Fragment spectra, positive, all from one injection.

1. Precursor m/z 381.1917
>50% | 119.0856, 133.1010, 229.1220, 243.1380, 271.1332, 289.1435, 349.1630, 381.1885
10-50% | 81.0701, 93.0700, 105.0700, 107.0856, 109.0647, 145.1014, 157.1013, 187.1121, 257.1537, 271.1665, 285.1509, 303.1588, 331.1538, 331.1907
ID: Unassigned. Retention time: 8.8 min.

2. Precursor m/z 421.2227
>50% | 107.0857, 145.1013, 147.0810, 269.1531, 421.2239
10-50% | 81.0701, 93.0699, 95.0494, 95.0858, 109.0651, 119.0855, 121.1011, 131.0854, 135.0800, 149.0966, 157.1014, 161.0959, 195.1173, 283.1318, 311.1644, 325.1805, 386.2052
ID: Composition C23H33O7+; not identified further. Estimated probability 1.00. Retention time: 8.9 min.
Peaks: 81.0701: C6H9+; 93.0699: C7H9+; 95.0494: C6H7O+; 95.0858: C7H11+; 107.0857: C8H11+; 109.0651: C7H9O+; 119.0855: C9H11+; 121.1011: C9H13+; 131.0854: C10H11+; 135.0800: C9H11O+; 145.1013: C11H13+; 147.0810: C10H11O+; 149.0966: C10H13O+; 157.1014: C12H13+; 161.0959: C11H13O+; 195.1173: C15H15+; 269.1531: C18H21O2+; 311.1644: C20H23O3+; 325.1805: C21H25O3+ (loss of C2H8O4); 421.2239: C23H33O7+ precursor

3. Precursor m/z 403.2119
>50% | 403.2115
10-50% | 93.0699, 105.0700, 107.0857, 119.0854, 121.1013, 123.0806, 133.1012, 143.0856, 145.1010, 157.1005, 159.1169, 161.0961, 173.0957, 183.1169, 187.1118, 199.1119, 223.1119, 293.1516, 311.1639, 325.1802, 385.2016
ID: Composition C23H31O6+; not identified further. Estimated probability 0.99. Retention time: 8.9 min.
Peaks: 93.0699: C7H9+; 105.0700: C8H9+; 107.0857: C8H11+; 119.0854: C9H11+; 121.1013: C9H13+; 123.0806: C8H11O+; 133.1012: C10H13+; 143.0856: C11H11+; 145.1010: C11H13+; 157.1005: C12H13+; 159.1169: C12H15+; 161.0961: C11H13O+; 173.0957: C12H13O+; 183.1169: C14H15+; 187.1118: C13H15O+; 199.1119: C14H15O+; 223.1119: C16H15O+; 311.1639: C20H23O3+ (loss of C3H8O3); 325.1802: C21H25O3+ (loss of C2H6O3); 385.2016: C23H29O5+ (loss of H2O); 403.2115: C23H31O6+ precursor

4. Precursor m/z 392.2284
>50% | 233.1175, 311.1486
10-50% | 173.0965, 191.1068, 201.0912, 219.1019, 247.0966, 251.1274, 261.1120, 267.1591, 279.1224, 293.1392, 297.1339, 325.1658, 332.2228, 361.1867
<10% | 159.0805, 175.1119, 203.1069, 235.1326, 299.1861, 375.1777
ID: Ion C18H34NO8+, likely [M+NH4]+ of C18H30O8; structure open. Estimated probability 0.97. Retention time: 8.9 min.
Peaks: 159.0805: C11H11O+; 173.0965: C12H13O+; 175.1119: C12H15O+; 191.1068: C12H15O2+; 201.0912: C13H13O2+; 203.1069: C13H15O2+; 261.1120: C15H17O4+; 267.1591: C15H23O4+; 279.1224: C15H19O5+; 293.1392: C16H21O5+ (loss of C2H13NO3); 297.1339: C15H21O6+ (loss of C3H13NO2); 299.1861: C16H27O5+ (loss of C2H7NO3); 311.1486: C16H23O6+ (loss of C2H11NO2); 325.1658: C17H25O6+ (loss of CH9NO2); 361.1867: C17H29O8+ (loss of CH5N)
Structure candidates for C18H30O8 [M+NH4]+, most likely first: tetramethyl decane-1,1,10,10-tetracarboxylate, COC(=O)C(CCCCCCCCC(C(=O)OC)C(=O)OC)C(=O)OC: 0.10; tetramethyl decane-1,5,6,10-tetracarboxylate, COC(=O)CCCCC(C(=O)OC)C(CCCCC(=O)OC)C(=O)OC: 0.05; none of these: 0.85

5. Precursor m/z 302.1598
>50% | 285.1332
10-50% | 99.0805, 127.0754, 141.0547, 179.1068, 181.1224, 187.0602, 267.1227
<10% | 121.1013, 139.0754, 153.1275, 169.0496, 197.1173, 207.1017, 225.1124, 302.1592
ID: Ion C14H24NO6+, likely [M+NH4]+ of C14H20O6; structure open. Estimated probability 0.99. Retention time: 8.9 min.
Peaks: 99.0805: C6H11O+; 121.1013: C9H13+; 127.0754: C7H11O2+; 139.0754: C8H11O2+; 141.0547: C7H9O3+; 153.1275: C10H17O+; 169.0496: C8H9O4+; 179.1068: C11H15O2+; 181.1224: C11H17O2+; 187.0602: C8H11O5+; 197.1173: C11H17O3+; 225.1124: C12H17O4+ (loss of C2H7NO2); 267.1227: C14H19O5+ (loss of H2O + NH3); 285.1332: C14H21O6+ (loss of NH3); 302.1592: C14H24NO6+ precursor

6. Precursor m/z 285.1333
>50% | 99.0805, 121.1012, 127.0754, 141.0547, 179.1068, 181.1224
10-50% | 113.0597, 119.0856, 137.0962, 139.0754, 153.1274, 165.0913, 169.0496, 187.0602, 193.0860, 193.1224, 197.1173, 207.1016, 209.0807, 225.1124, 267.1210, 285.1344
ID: Composition C14H21O6+; not identified further. Estimated probability 1.00. Co-elutes with scan 5, which gives this ion as a fragment: possibly formed in the source. Retention time: 8.9 min.
Peaks: 99.0805: C6H11O+; 113.0597: C6H9O2+; 119.0856: C9H11+; 121.1012: C9H13+; 127.0754: C7H11O2+; 137.0962: C9H13O+; 139.0754: C8H11O2+; 141.0547: C7H9O3+; 153.1274: C10H17O+; 165.0913: C10H13O2+; 169.0496: C8H9O4+; 179.1068: C11H15O2+; 181.1224: C11H17O2+; 187.0602: C8H11O5+ (loss of C6H10O); 193.0860: C11H13O3+ (loss of C3H8O3); 193.1224: C12H17O2+ (loss of C2H4O4); 197.1173: C11H17O3+ (loss of C3H4O3); 207.1016: C12H15O3+ (loss of C2H6O3); 209.0807: C11H13O4+ (loss of C3H8O2); 225.1124: C12H17O4+ (loss of C2H4O2); 285.1344: C14H21O6+ precursor

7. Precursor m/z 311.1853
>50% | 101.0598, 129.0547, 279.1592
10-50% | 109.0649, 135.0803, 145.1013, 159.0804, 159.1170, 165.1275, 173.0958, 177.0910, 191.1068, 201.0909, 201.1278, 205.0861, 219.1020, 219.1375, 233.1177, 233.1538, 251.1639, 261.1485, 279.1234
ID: Composition C17H27O5+; not identified further. Estimated probability 0.91. Retention time: 8.9 min.
Peaks: 101.0598: C5H9O2+; 109.0649: C7H9O+; 129.0547: C6H9O3+; 135.0803: C9H11O+; 145.1013: C11H13+; 159.0804: C11H11O+; 159.1170: C12H15+; 165.1275: C11H17O+; 177.0910: C11H13O2+; 191.1068: C12H15O2+; 201.1278: C14H17O+; 219.1375: C14H19O2+ (loss of C3H8O3); 233.1177: C14H17O3+ (loss of C3H10O2); 233.1538: C15H21O2+ (loss of C2H6O3); 251.1639: C15H23O3+ (loss of C2H4O2); 261.1485: C16H21O3+ (loss of CH6O2); 279.1592: C16H23O4+ (loss of CH4O)

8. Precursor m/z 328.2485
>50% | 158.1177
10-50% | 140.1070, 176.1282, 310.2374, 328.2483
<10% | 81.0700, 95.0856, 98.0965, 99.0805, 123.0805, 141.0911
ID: [M+H]+ of C18H33NO4; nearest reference CC(C)CC1NC(=O)CCCCCCCC(C)OC(=O)CC1O, or a close isomer. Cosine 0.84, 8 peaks. Retention time: 8.9 min.
Peaks: 123.0805: C8H11O+; 140.1070: C8H14NO+; 158.1177: C8H16NO2+; 176.1282: C8H18NO3+; 310.2374: C18H32NO3+ (loss of H2O); 328.2483: C18H34NO4+ precursor

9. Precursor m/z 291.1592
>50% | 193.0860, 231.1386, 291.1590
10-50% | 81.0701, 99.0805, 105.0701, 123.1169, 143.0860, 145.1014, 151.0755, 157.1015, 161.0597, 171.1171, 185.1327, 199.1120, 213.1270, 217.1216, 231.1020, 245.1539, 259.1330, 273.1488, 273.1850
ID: Composition C17H23O4+; not identified further. Estimated probability 1.00. Retention time: 8.9 min.
Peaks: 81.0701: C6H9+; 99.0805: C6H11O+; 105.0701: C8H9+; 123.1169: C9H15+; 143.0860: C11H11+; 145.1014: C11H13+; 151.0755: C9H11O2+; 157.1015: C12H13+; 161.0597: C10H9O2+; 171.1171: C13H15+; 185.1327: C14H17+; 193.0860: C11H13O3+ (loss of C6H10O); 199.1120: C14H15O+ (loss of C3H8O3); 213.1270: C15H17O+ (loss of C2H6O3); 217.1216: C14H17O2+ (loss of C3H6O2); 231.1020: C14H15O3+ (loss of C3H8O); 231.1386: C15H19O2+ (loss of C2H4O2); 245.1539: C16H21O2+ (loss of CH2O2); 259.1330: C16H19O3+ (loss of CH4O); 273.1488: C17H21O3+ (loss of H2O); 291.1590: C17H23O4+ precursor

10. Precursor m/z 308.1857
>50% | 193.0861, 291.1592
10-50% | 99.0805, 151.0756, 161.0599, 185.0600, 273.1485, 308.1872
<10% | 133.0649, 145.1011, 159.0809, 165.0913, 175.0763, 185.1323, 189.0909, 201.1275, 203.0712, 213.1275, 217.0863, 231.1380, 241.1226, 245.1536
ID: Ion C17H26NO4+, likely [M+NH4]+ of C17H22O4; structure open. Estimated probability 0.99. Retention time: 8.9 min.
Peaks: 99.0805: C6H11O+; 133.0649: C9H9O+; 151.0756: C9H11O2+; 159.0809: C11H11O+; 161.0599: C10H9O2+; 165.0913: C10H13O2+; 175.0763: C11H11O2+; 185.1323: C14H17+; 189.0909: C12H13O2+; 193.0861: C11H13O3+; 201.1275: C14H17O+; 213.1275: C15H17O+ (loss of C2H9NO3); 231.1380: C15H19O2+ (loss of C2H7NO2); 241.1226: C16H17O2+ (loss of CH9NO2); 245.1536: C16H21O2+ (loss of CH5NO2); 273.1485: C17H21O3+ (loss of H2O + NH3); 291.1592: C17H23O4+ (loss of NH3); 308.1872: C17H26NO4+ precursor

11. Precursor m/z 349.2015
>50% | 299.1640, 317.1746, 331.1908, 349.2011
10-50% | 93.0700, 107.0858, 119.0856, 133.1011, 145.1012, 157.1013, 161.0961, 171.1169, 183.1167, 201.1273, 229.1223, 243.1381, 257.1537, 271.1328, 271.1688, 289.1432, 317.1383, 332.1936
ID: Composition C20H29O5+; not identified further. Estimated probability 1.00. Retention time: 9.0 min.
Peaks: 93.0700: C7H9+; 107.0858: C8H11+; 119.0856: C9H11+; 133.1011: C10H13+; 145.1012: C11H13+; 157.1013: C12H13+; 161.0961: C11H13O+; 171.1169: C13H15+; 183.1167: C14H15+; 201.1273: C14H17O+; 229.1223: C15H17O2+; 243.1381: C16H19O2+; 257.1537: C17H21O2+ (loss of C3H8O3); 271.1328: C17H19O3+ (loss of C3H10O2); 271.1688: C18H23O2+ (loss of C2H6O3); 289.1432: C17H21O4+ (loss of C3H8O); 299.1640: C19H23O3+ (loss of CH6O2); 317.1746: C19H25O4+ (loss of CH4O); 331.1908: C20H27O4+ (loss of H2O); 349.2011: C20H29O5+ precursor

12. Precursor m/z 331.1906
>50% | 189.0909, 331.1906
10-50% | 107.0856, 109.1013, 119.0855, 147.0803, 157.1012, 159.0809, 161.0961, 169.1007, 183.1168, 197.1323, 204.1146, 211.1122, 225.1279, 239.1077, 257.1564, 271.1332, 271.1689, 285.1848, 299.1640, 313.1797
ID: Composition C20H27O4+; not identified further. Estimated probability 1.00. Retention time: 9.0 min.
Peaks: 107.0856: C8H11+; 109.1013: C8H13+; 119.0855: C9H11+; 147.0803: C10H11O+; 157.1012: C12H13+; 159.0809: C11H11O+; 161.0961: C11H13O+; 169.1007: C13H13+; 183.1168: C14H15+; 189.0909: C12H13O2+; 197.1323: C15H17+; 204.1146: C13H16O2+•; 211.1122: C15H15O+; 225.1279: C16H17O+; 271.1332: C17H19O3+ (loss of C3H8O); 271.1689: C18H23O2+ (loss of C2H4O2); 285.1848: C19H25O2+ (loss of CH2O2); 299.1640: C19H23O3+ (loss of CH4O); 313.1797: C20H25O3+ (loss of H2O); 331.1906: C20H27O4+ precursor

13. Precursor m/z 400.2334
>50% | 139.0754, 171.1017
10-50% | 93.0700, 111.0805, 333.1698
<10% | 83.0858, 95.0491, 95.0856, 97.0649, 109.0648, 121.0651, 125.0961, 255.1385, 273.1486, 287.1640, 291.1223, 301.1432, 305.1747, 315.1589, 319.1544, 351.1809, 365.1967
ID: Ion C20H34NO7+, likely [M+NH4]+ of C20H30O7; structure open. Estimated probability 0.98. Retention time: 9.0 min.
Peaks: 83.0858: C6H11+; 93.0700: C7H9+; 95.0491: C6H7O+; 95.0856: C7H11+; 97.0649: C6H9O+; 109.0648: C7H9O+; 111.0805: C7H11O+; 121.0651: C8H9O+; 125.0961: C8H13O+; 139.0754: C8H11O2+; 171.1017: C9H15O3+; 255.1385: C17H19O2+; 273.1486: C17H21O3+; 287.1640: C18H23O3+; 301.1432: C18H21O4+ (loss of C2H13NO3); 305.1747: C18H25O4+ (loss of C2H9NO3); 315.1589: C19H23O4+ (loss of CH11NO3); 319.1544: C18H23O5+ (loss of C2H11NO2); 333.1698: C19H25O5+ (loss of CH9NO2); 351.1809: C19H27O6+ (loss of CH7NO); 365.1967: C20H29O6+ (loss of H2O + NH3)

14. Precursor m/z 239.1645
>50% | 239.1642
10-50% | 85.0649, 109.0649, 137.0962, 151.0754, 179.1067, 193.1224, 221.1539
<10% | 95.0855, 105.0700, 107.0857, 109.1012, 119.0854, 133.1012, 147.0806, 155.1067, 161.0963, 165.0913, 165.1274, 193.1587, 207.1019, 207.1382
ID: Composition C14H23O3+; not identified further. Estimated probability 1.00. Retention time: 9.0 min.
Peaks: 85.0649: C5H9O+; 95.0855: C7H11+; 105.0700: C8H9+; 107.0857: C8H11+; 109.0649: C7H9O+; 109.1012: C8H13+; 119.0854: C9H11+; 133.1012: C10H13+; 137.0962: C9H13O+; 151.0754: C9H11O2+ (loss of C5H12O); 155.1067: C9H15O2+ (loss of C5H8O); 161.0963: C11H13O+ (loss of C3H10O2); 165.0913: C10H13O2+ (loss of C4H10O); 165.1274: C11H17O+ (loss of C3H6O2); 179.1067: C11H15O2+ (loss of C3H8O); 193.1224: C12H17O2+ (loss of C2H6O); 193.1587: C13H21O+ (loss of CH2O2); 207.1382: C13H19O2+ (loss of CH4O); 221.1539: C14H21O2+ (loss of H2O); 239.1642: C14H23O3+ precursor

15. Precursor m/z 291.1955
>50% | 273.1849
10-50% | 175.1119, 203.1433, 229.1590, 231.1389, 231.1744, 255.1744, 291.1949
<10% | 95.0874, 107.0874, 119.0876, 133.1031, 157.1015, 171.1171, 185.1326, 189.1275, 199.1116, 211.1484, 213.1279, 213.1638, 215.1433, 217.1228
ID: Ion C18H27O3+, likely [M+H]+ of C18H26O3; structure open. Estimated probability 0.97. Retention time: 9.1 min.
Peaks: 157.1015: C12H13+; 171.1171: C13H15+; 175.1119: C12H15O+; 185.1326: C14H17+; 189.1275: C13H17O+; 203.1433: C14H19O+ (loss of C4H8O2); 211.1484: C16H19+ (loss of C2H8O3); 213.1279: C15H17O+ (loss of C3H10O2); 213.1638: C16H21+ (loss of C2H6O3); 215.1433: C15H19O+ (loss of C3H8O2); 217.1228: C14H17O2+ (loss of C4H10O); 229.1590: C16H21O+ (loss of C2H6O2); 231.1389: C15H19O2+ (loss of C3H8O); 231.1744: C16H23O+ (loss of C2H4O2); 255.1744: C18H23O+ (loss of 2 H2O); 273.1849: C18H25O2+ (loss of H2O); 291.1949: C18H27O3+ precursor

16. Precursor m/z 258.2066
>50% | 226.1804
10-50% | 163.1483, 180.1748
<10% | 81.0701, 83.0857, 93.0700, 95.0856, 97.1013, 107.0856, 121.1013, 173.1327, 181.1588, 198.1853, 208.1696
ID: Ion C14H28NO3+, likely [M+H]+ of C14H27NO3; structure open. Estimated probability 0.99. Retention time: 9.1 min.
Peaks: 81.0701: C6H9+; 83.0857: C6H11+; 95.0856: C7H11+; 97.1013: C7H13+; 107.0856: C8H11+; 121.1013: C9H13+; 163.1483: C12H19+ (loss of C2H9NO3); 173.1327: C13H17+ (loss of CH11NO3); 180.1748: C12H22N+ (loss of C2H6O3); 181.1588: C12H21O+ (loss of C2H7NO2); 208.1696: C13H22NO+ (loss of CH6O2); 226.1804: C13H24NO2+ (loss of CH4O)
Structure candidates for C14H27NO3 [M+H]+, most likely first: COC(=O)CCCCCCCCCCCC(N)=O (in silico): 0.09; 14-amino-14-oxotetradecanoic acid, NC(=O)CCCCCCCCCCCCC(=O)O (in silico): 0.03; none of these: 0.88

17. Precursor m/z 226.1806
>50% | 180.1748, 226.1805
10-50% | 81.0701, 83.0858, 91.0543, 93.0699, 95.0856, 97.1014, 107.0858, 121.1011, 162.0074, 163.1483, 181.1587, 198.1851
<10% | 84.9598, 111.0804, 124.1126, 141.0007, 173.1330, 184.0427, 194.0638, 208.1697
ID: Level 3: related to the [M+H-H2O]+ ion of Brassylic acid, O=C(O)CCCCCCCCCCCC(=O)O, with +HN -O (-0.9840 Da). That gives C13H24NO2+. The formula is firmer than the structure. May be an in-source fragment of scan 16. Retention time: 9.1 min.
Peaks: 81.0701: C6H9+; 83.0858: C6H11+; 91.0543: C7H7+; 93.0699: C7H9+; 95.0856: C7H11+; 97.1014: C7H13+; 107.0858: C8H11+; 111.0804: C7H11O+; 121.1011: C9H13+; 124.1126: C8H14N+; 163.1483: C12H19+ (loss of CH5NO2); 173.1330: C13H17+ (loss of 2 H2O + NH3); 180.1748: C12H22N+ (loss of CH2O2); 181.1587: C12H21O+ (loss of CH3NO); 208.1697: C13H22NO+ (loss of H2O); 226.1805: C13H24NO2+ precursor

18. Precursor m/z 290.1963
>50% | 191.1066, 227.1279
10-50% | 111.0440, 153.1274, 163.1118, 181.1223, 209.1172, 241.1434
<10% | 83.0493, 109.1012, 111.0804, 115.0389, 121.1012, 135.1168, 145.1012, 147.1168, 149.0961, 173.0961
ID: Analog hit: 4-Oxododecanedioic acid | O=C(O)CCCCCCCC(=O)CCC(=O)O | [M+NH4]+ | delta +28.0313 | +C2H4. Formula C14H24O5, [M+NH4]+. The scaffold is a hypothesis. Retention time: 9.1 min.
Peaks: 83.0493: C5H7O+; 109.1012: C8H13+; 111.0440: C6H7O2+; 111.0804: C7H11O+; 121.1012: C9H13+; 135.1168: C10H15+; 145.1012: C11H13+; 147.1168: C11H15+; 149.0961: C10H13O+; 153.1274: C10H17O+; 163.1118: C11H15O+; 173.0961: C12H13O+; 181.1223: C11H17O2+; 191.1066: C12H15O2+ (loss of C2H13NO3); 209.1172: C12H17O3+ (loss of C2H11NO2); 227.1279: C12H19O4+ (loss of C2H9NO)

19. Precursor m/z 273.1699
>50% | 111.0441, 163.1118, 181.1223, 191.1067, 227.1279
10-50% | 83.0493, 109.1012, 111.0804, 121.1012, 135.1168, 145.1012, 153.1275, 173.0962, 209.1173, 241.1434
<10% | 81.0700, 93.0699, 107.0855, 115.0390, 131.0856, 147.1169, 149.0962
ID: Ion C14H25O5+, likely [M+H]+ of C14H24O5; structure open. Estimated probability 1.00. Retention time: 9.1 min.
Peaks: 81.0700: C6H9+; 83.0493: C5H7O+; 93.0699: C7H9+; 107.0855: C8H11+; 109.1012: C8H13+; 111.0441: C6H7O2+; 111.0804: C7H11O+; 115.0390: C5H7O3+; 121.1012: C9H13+; 131.0856: C10H11+; 135.1168: C10H15+; 145.1012: C11H13+; 147.1169: C11H15+; 149.0962: C10H13O+; 153.1275: C10H17O+; 163.1118: C11H15O+; 173.0962: C12H13O+; 181.1223: C11H17O2+ (loss of C3H8O3); 191.1067: C12H15O2+ (loss of C2H10O3); 209.1173: C12H17O3+ (loss of C2H8O2); 227.1279: C12H19O4+ (loss of C2H6O); 241.1434: C13H21O4+ (loss of CH4O)

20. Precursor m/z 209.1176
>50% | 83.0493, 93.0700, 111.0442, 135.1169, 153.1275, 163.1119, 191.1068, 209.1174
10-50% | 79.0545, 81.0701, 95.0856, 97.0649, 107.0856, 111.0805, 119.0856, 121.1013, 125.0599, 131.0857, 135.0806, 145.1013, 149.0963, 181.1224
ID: Composition C12H17O3+; not identified further. Estimated probability 1.00. Co-elutes with scan 18, which gives this ion as a fragment: possibly formed in the source. Retention time: 9.2 min.
Peaks: 79.0545: C6H7+; 81.0701: C6H9+; 83.0493: C5H7O+; 93.0700: C7H9+; 95.0856: C7H11+; 97.0649: C6H9O+; 107.0856: C8H11+; 111.0442: C6H7O2+ (loss of C6H10O); 111.0805: C7H11O+ (loss of C5H6O2); 119.0856: C9H11+ (loss of C3H6O3); 121.1013: C9H13+ (loss of C3H4O3); 125.0599: C7H9O2+ (loss of C5H8O); 131.0857: C10H11+ (loss of C2H6O3); 135.0806: C9H11O+ (loss of C3H6O2); 135.1169: C10H15+ (loss of C2H2O3); 145.1013: C11H13+ (loss of CH2O2 + H2O); 149.0963: C10H13O+ (loss of C2H4O2); 153.1275: C10H17O+ (loss of C2O2); 163.1119: C11H15O+ (loss of CH2O2); 181.1224: C11H17O2+ (loss of CO); 191.1068: C12H15O2+ (loss of H2O); 209.1174: C12H17O3+ precursor

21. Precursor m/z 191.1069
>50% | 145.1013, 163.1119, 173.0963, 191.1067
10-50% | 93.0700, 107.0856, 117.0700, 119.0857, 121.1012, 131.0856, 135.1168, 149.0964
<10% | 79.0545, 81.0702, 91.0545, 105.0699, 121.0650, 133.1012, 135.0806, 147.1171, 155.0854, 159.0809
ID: Composition C12H15O2+; not identified further. Estimated probability 1.00. May be an in-source fragment of scan 18. Retention time: 9.2 min.
Peaks: 79.0545: C6H7+; 81.0702: C6H9+; 91.0545: C7H7+; 93.0700: C7H9+ (loss of C5H6O2); 105.0699: C8H9+ (loss of C4H6O2); 107.0856: C8H11+ (loss of C4H4O2); 117.0700: C9H9+ (loss of C3H6O2); 119.0857: C9H11+ (loss of C3H4O2); 121.0650: C8H9O+ (loss of C4H6O); 121.1012: C9H13+ (loss of C3H2O2); 131.0856: C10H11+ (loss of C2H4O2); 133.1012: C10H13+ (loss of C2H2O2); 135.0806: C9H11O+ (loss of C3H4O); 135.1168: C10H15+ (loss of C2O2); 145.1013: C11H13+ (loss of CH2O2); 147.1171: C11H15+ (loss of CO2); 149.0964: C10H13O+ (loss of C2H2O); 155.0854: C12H11+ (loss of 2 H2O); 159.0809: C11H11O+ (loss of CH4O); 163.1119: C11H15O+ (loss of CO); 173.0963: C12H13O+ (loss of H2O); 191.1067: C12H15O2+ precursor

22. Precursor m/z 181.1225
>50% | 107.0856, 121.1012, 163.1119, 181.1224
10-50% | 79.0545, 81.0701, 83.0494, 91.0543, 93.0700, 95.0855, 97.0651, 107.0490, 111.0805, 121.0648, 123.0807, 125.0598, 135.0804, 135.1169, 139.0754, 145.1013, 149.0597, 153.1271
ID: Composition C11H17O2+; not identified further. Estimated probability 1.00. Retention time: 9.2 min.
Peaks: 79.0545: C6H7+; 81.0701: C6H9+; 83.0494: C5H7O+ (loss of C6H10O); 91.0543: C7H7+ (loss of C4H10O2); 93.0700: C7H9+ (loss of C4H8O2); 95.0855: C7H11+ (loss of C4H6O2); 97.0651: C6H9O+ (loss of C5H8O); 107.0490: C7H7O+ (loss of C4H10O); 107.0856: C8H11+ (loss of C3H6O2); 111.0805: C7H11O+ (loss of C4H6O); 121.0648: C8H9O+ (loss of C3H8O); 121.1012: C9H13+ (loss of C2H4O2); 123.0807: C8H11O+ (loss of C3H6O); 125.0598: C7H9O2+ (loss of C4H8); 135.0804: C9H11O+ (loss of C2H6O); 135.1169: C10H15+ (loss of CH2O2); 139.0754: C8H11O2+ (loss of C3H6); 145.1013: C11H13+ (loss of 2 H2O); 153.1271: C10H17O+ (loss of CO); 163.1119: C11H15O+ (loss of H2O); 181.1224: C11H17O2+ precursor

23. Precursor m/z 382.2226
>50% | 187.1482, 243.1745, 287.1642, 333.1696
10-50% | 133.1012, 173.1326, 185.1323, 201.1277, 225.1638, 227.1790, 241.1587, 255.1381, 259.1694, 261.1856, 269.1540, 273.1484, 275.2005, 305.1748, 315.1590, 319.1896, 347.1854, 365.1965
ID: Ion C20H32NO6+, likely [M+NH4]+ of C20H28O6; structure open. Estimated probability 0.99. Retention time: 9.2 min.
Peaks: 133.1012: C10H13+; 173.1326: C13H17+; 185.1323: C14H17+; 187.1482: C14H19+; 201.1277: C14H17O+; 225.1638: C17H21+; 227.1790: C17H23+; 241.1587: C17H21O+; 243.1745: C17H23O+; 255.1381: C17H19O2+; 259.1694: C17H23O2+; 261.1856: C17H25O2+; 269.1540: C18H21O2+; 273.1484: C17H21O3+; 275.2005: C18H27O2+; 287.1642: C18H23O3+ (loss of C2H9NO3); 305.1748: C18H25O4+ (loss of C2H7NO2); 315.1590: C19H23O4+ (loss of CH9NO2); 319.1896: C19H27O4+ (loss of CH5NO2); 333.1696: C19H25O5+ (loss of CH7NO); 347.1854: C20H27O5+ (loss of H2O + NH3); 365.1965: C20H29O6+ (loss of NH3)

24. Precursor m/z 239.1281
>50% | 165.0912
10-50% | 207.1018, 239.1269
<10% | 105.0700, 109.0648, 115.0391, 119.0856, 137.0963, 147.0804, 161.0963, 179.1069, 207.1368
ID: Ion C13H19O4+, likely [M+H]+ of C13H18O4; structure open. Estimated probability 0.86. Retention time: 9.2 min.
Peaks: 115.0391: C5H7O3+; 119.0856: C9H11+; 137.0963: C9H13O+; 147.0804: C10H11O+ (loss of C3H8O3); 161.0963: C11H13O+ (loss of C2H6O3); 165.0912: C10H13O2+ (loss of C3H6O2); 179.1069: C11H15O2+ (loss of C2H4O2); 207.1018: C12H15O3+ (loss of CH4O); 239.1269: C13H19O4+ precursor

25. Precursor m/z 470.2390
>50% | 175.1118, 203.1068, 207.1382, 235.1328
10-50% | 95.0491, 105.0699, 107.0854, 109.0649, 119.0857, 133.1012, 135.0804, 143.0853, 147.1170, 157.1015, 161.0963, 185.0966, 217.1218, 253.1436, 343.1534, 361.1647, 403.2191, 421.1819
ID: Ion C23H36NO9+, likely [M+NH4]+ of C23H32O9; structure open. Estimated probability 0.98. Retention time: 9.2 min.
Peaks: 95.0491: C6H7O+; 105.0699: C8H9+; 107.0854: C8H11+; 109.0649: C7H9O+; 119.0857: C9H11+; 133.1012: C10H13+; 135.0804: C9H11O+; 143.0853: C11H11+; 147.1170: C11H15+; 157.1015: C12H13+; 161.0963: C11H13O+; 175.1118: C12H15O+; 185.0966: C13H13O+; 203.1068: C13H15O2+; 207.1382: C13H19O2+; 217.1218: C14H17O2+; 235.1328: C14H19O3+; 253.1436: C14H21O4+; 343.1534: C20H23O5+; 361.1647: C20H25O6+; 403.2191: C19H33NO8+•

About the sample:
Source given for the study: environmental samples
MS platform: Q Exactive
Study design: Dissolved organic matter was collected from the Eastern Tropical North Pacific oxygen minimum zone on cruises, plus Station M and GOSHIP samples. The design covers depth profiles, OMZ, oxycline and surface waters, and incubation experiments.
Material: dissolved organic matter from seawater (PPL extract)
Extract: solid phase extraction (PPL), methanol
Method: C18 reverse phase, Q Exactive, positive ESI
Data set: Lab ETNP 2017 and 2018
Accession: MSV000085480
